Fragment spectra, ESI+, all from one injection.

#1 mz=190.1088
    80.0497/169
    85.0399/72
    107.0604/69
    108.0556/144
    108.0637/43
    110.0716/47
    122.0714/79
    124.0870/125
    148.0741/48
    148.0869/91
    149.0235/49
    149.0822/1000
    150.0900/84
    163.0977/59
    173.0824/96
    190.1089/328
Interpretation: The ion is C9H12N5+. It comes off at 795 s.

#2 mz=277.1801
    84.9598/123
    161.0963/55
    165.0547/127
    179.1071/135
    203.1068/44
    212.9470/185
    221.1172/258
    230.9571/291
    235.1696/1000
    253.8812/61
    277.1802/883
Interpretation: The ion is C17H25O3+. It comes off at 823 s.

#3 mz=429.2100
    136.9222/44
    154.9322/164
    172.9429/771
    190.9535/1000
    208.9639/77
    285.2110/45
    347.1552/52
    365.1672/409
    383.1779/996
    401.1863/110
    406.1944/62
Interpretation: No confident match or formula. It comes off at 803 s.

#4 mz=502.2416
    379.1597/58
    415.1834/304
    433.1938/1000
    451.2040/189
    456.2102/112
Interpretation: No annotation. It comes off at 804 s.

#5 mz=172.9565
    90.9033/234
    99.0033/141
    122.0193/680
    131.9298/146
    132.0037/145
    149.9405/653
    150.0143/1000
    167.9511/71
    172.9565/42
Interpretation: Not annotated. It comes off at 802 s.

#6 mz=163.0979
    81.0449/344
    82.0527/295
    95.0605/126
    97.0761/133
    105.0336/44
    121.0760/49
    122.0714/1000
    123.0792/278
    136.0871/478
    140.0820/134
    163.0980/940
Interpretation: The ion is C8H11N4+. It comes off at 794 s.

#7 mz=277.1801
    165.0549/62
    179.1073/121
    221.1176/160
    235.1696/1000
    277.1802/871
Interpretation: The ion is C17H25O3+. It comes off at 796 s.
Chance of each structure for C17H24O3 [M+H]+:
CC(=O)OC=C1C=C(C(C)(C)C)C(=O)C(C(C)(C)C)=C1 (0.26)
(3,6-ditert-butyl-2-formylphenyl) acetate, CC(=O)Oc1c(C(C)(C)C)ccc(C(C)(C)C)c1C=O (0.03)
something else (0.71)

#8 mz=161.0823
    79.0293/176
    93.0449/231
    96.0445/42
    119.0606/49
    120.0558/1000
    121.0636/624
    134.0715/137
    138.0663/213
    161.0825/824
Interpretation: The ion is C8H9N4+. It comes off at 793 s.

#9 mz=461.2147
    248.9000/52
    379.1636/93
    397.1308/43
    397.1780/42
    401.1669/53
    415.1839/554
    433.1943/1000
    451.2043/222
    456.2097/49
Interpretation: No annotation. It comes off at 804 s.

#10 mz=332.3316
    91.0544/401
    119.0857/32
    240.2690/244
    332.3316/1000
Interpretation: Benzyl-dimethyl-tetradecylammonium, CCCCCCCCCCCCCC[N+](C)(C)Cc1ccccc1 or a close isomer (C23H42N, [M]+). Likely class: Benzene and substituted derivatives. It comes off at 790 s.
Chance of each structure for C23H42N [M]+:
Benzyl-dimethyl-tetradecylammonium, CCCCCCCCCCCCCC[N+](C)(C)Cc1ccccc1 (0.99)
something else (0.01)

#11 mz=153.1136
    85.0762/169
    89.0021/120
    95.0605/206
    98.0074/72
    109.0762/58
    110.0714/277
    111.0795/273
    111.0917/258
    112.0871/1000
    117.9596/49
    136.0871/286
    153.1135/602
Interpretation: The ion is C7H13N4+. It comes off at 790 s.

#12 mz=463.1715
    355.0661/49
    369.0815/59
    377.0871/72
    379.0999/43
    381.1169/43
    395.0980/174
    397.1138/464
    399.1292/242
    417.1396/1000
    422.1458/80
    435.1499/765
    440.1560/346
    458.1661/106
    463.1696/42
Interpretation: No confident match or formula. It comes off at 800 s.

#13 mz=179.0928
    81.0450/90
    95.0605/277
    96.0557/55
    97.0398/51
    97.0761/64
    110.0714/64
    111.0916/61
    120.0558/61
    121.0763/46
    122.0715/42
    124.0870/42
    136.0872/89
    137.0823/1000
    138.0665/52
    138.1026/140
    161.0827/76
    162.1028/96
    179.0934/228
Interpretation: The ion is C8H11N4O+. It comes off at 794 s.

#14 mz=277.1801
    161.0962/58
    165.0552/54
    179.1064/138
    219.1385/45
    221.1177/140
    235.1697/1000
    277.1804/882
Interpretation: The ion is C17H25O3+. It comes off at 789 s.

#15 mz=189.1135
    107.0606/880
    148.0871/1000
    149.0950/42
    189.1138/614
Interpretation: The ion is C10H13N4+. It comes off at 793 s.

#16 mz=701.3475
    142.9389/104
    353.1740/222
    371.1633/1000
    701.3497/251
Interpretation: No annotation. It comes off at 791 s.

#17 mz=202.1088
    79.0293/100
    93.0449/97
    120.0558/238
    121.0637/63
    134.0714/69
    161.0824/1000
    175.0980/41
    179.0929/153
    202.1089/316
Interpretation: The ion is C10H12N5+. It comes off at 792 s.

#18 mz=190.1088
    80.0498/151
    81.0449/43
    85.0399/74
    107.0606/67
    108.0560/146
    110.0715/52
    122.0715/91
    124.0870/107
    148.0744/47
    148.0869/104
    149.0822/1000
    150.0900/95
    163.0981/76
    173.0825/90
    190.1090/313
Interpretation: The ion is C9H12N5+. It comes off at 790 s.

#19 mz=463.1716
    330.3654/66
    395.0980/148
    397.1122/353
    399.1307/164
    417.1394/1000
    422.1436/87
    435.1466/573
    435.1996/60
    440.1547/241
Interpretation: No annotation. It comes off at 806 s.

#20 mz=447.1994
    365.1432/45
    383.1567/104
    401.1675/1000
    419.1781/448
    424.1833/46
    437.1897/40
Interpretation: No confident match or formula. It comes off at 801 s.

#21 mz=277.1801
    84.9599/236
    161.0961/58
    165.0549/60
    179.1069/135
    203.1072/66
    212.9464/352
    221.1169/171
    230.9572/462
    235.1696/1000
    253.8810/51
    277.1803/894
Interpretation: The ion is C17H25O3+. It comes off at 813 s.

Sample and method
Source given for the study: environmental samples
Acquired on: Q Exactive
This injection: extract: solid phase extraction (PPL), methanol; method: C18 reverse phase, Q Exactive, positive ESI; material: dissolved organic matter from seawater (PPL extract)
Dataset: Lab ETNP 2017 and 2018
